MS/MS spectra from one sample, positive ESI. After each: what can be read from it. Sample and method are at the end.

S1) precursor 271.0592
very strong: 141.071 [C11H9+ (C4H2O5 lost)], 137.024 [C7H5O3+ (C8H6O2 lost)], 197.060 [C13H9O2+ (C2H2O3 lost)], 225.055 [C14H9O3+ (CH2O2 lost)]
strong: 169.066 [C12H9O+ (C3H2O4 lost)], 115.055 [C9H7+ (C6H4O5 lost)], 215.071 [C13H11O3+ (C2O2 lost)]
medium: 200.046, 152.062, 271.061 [C15H11O5+ precursor], 253.049 [C15H9O4+ (H2O lost)], 175.038 [C10H7O3+ (C5H4O2 lost)], 121.029 [C7H5O2+ (C8H6O3 lost)], 168.059, 153.069 [C12H9+ (C3H2O5 lost)], 159.080, 107.049 [C7H7O+ (C8H4O4 lost)], 138.024, 198.060, 170.066, 117.033 [C8H5O+ (C7H6O4 lost)], 179.066, 116.061, 171.045 [C11H7O2+ (C4H4O3 lost)], 161.027, 131.081, 162.032, 224.044, 176.051, 105.034 [C7H5O+ (C8H6O4 lost)], 187.077 [C12H11O2+ (C3O3 lost)], 123.908, 172.149, 226.061, 126.138, 163.039 [C9H7O3+ (C6H4O2 lost)]
Result: The ion is C15H11O5+. Retention time: 4.0 min.

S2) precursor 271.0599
very strong: 225.055 [C14H9O3+ (CH2O2 lost)], 137.024 [C7H5O3+ (C8H6O2 lost)]
strong: 141.070 [C11H9+ (C4H2O5 lost)], 197.059 [C13H9O2+ (C2H2O3 lost)], 215.071 [C13H11O3+ (C2O2 lost)], 169.064 [C12H9O+ (C3H2O4 lost)], 271.058 [C15H11O5+ precursor]
medium: 201.057 [C12H9O3+ (C3H2O2 lost)], 253.049 [C15H9O4+ (H2O lost)], 115.056 [C9H7+ (C6H4O5 lost)], 168.054, 144.054, 147.044 [C9H7O2+ (C6H4O3 lost)], 224.047, 226.059, 161.025 [C9H5O3+ (C6H6O2 lost)], 149.026, 216.077, 198.065, 183.043 [C12H7O2+ (C3H4O3 lost)], 170.065, 200.048
weak: 181.067 [C13H9O+ (C2H2O4 lost)], 139.051, 116.057, 151.057, 243.068 [C14H11O4+ (CO lost)], 150.025, 227.064, 187.075 [C12H11O2+ (C3O3 lost)], 105.033 [C7H5O+ (C8H6O4 lost)], 142.073, 213.054 [C13H9O3+ (C2H2O2 lost)], 109.026, 175.037, 152.061
Result: Formula C15H10O5, ion [M+H]+. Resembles sulfuretin (O=C1C(=Cc2ccc(O)c(O)c2)Oc2cc(O)ccc21) but not peak for peak; possibly an isomer. Retention time: 4.1 min.

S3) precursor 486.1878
very strong: 486.190 [C27H29NNaO6+ precursor], 187.098 [C9H15O4+]
strong: 172.115, 214.049
medium: 171.044, 241.039, 188.103, 418.204, 262.079, 206.110, 129.070 [C10H9+], 204.107, 247.125, 419.196, 290.074, 258.086, 130.080, 182.024, 231.105, 237.043, 291.078 [C20H12NaO+ (C7H17NO5 lost)], 360.108, 465.198, 143.086 [C11H11+], 161.846, 132.083, 160.127, 274.054, 226.094, 253.996, 464.213, 158.093 [C9H13NNa+], 202.122, 257.104 [C12H17O6+], 135.013, 162.198
Result: C27H29NNaO6+; most likely C27H29NO6 as [M+Na]+. No structure assigned. This ion alone may not settle the call. Retention time: 5.3 min.

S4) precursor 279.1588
very strong: 149.023 [C8H5O3+ (C8H18O lost)]
medium: 121.027 [C7H5O2+ (C9H18O2 lost)], 150.024, 99.862, 230.866, 120.052, 277.163, 151.028
weak: 237.138, 234.107, 209.101
Result: C16H23O4+; most likely C16H22O4 as [M+H]+. No structure assigned. Retention time: 6.3 min.
Ranked candidates for C16H22O4 [M+H]+: Dibutyl phthalate, CCCCOC(=O)c1ccccc1C(=O)OCCCC (30%); Diisobutyl phthalate, CC(C)COC(=O)c1ccccc1C(=O)OCC(C)C (5%); something else (65%)

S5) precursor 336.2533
very strong: 224.130 [C12H18NO3+ (C8H16 lost)], 336.254 [C20H34NO3+ precursor]
medium: 108.082 [C7H10N+], 225.147 [C13H21O3+ (C7H13N lost)], 152.107 [C9H14NO+ (C11H20O2 lost)], 177.072, 196.097 [C10H14NO3+ (C10H20 lost)], 154.092, 222.134, 150.088, 152.898, 154.992, 153.108, 153.127 [C10H17O+ (C10H17NO2 lost)], 167.035, 226.133, 109.101 [C8H13+], 195.089, 183.094
weak: 136.109, 207.123, 222.212
Result: The ion is C20H34NO3+. Retention time: 7.1 min.

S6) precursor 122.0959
very strong: 107.075
medium: 106.065 [C7H8N+ (CH4 lost)], 122.095, 108.062
weak: 111.024, 118.085
Result: C8H12N+; most likely C8H11N as [M+H]+. No structure assigned. Retention time: 7.9 min.
Ranked candidates for C8H11N [M+H]+: N,N-Dimethylaniline, CN(C)c1ccccc1 (43%); 3,5-Xylidine, Cc1cc(C)cc(N)c1 (7%); 3,4-Dimethylaniline, Cc1ccc(N)cc1C (6%); 2,4-Dimethylaniline, Cc1ccc(N)c(C)c1 (5%); something else (39%)

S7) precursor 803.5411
very strong: 413.267
strong: 414.267
medium: 301.141
weak: 415.268, 184.889, 302.151, 544.359, 189.018, 344.020, 372.871, 431.280, 543.858, 312.853, 156.946, 539.379, 300.135, 750.373, 226.947, 383.889, 570.094, 224.973, 534.122, 227.083, 402.855, 174.094, 413.785, 214.970, 391.271 [C20H39O7+], 412.654, 735.552, 158.967, 193.092
Result: The ion is C48H76NaO8+. Likely class: Steroids and steroid derivatives. Retention time: 8.1 min.

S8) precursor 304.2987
very strong: 212.238 [C14H30N+ (C7H8 lost)]
medium: 157.103, 213.252, 162.906, 129.992, 262.165
weak: 221.921
Result: The ion is C21H38N+. Retention time: 8.2 min.

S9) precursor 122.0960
very strong: 107.074, 106.064 [C7H8N+ (CH4 lost)]
strong: 122.096 [C8H12N+ precursor], 104.063
Result: C8H12N+; most likely C8H11N as [M+H]+. No structure assigned. Retention time: 8.3 min.
Ranked candidates for C8H11N [M+H]+: N,N-Dimethylaniline, CN(C)c1ccccc1 (8%); 3,5-Xylidine, Cc1cc(C)cc(N)c1 (8%); 2,4-Dimethylaniline, Cc1ccc(N)c(C)c1 (8%); 2,4,6-Trimethylpyridine, Cc1cc(C)nc(C)c1 (7%); something else (69%)

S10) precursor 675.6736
very strong: 338.343 [C22H44NO+]
strong: 321.314 [C22H41O+]
medium: 303.305 [C22H39+], 339.344, 322.323, 177.167, 135.117 [C10H15+], 111.117 [C8H15+], 111.082 [C7H11O+], 114.091 [C6H12NO+]
weak: 199.191, 153.131, 163.146 [C7H19N2O2+], 156.137 [C9H18NO+], 304.307, 107.087 [C8H11+], 149.131 [C6H17N2O2+], 226.216 [C14H28NO+], 97.100 [C7H13+], 184.168, 109.101 [C8H13+], 95.085 [C7H11+], 170.155 [C10H20NO+], 151.152, 128.105, 167.143 [C11H19O+], 261.262, 142.121 [C8H16NO+], 282.281 [C18H36NO+], 125.093, 255.251, 121.102 [C9H13+], 137.132 [C10H17+], 100.074 [C5H10NO+], 268.264 [C17H34NO+], 254.243
Result: The ion is C44H87N2O2+. Likely class: Fatty Acyls. Retention time: 8.3 min.

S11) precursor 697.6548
very strong: 360.323
medium: 361.326, 311.294 [C20H39O2+]
weak: 312.302
Result: The ion is C44H86N2NaO2+. This ion alone may not settle the call. Retention time: 8.3 min.

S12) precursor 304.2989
very strong: 212.236 [C14H30N+ (C7H8 lost)]
medium: 304.299 [C21H38N+ precursor], 213.257 [C15H33+ (C6H5N lost)], 168.006, 247.115, 275.158, 256.259
Result: The ion is C21H38N+. Retention time: 9.2 min.

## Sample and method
Mass spectrometer: maXis
Material: natural product library compound MLS001142920
Run type: standard
Method: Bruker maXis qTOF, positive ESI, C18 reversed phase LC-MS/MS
Dataset: NIH Natural Products Library
Accession: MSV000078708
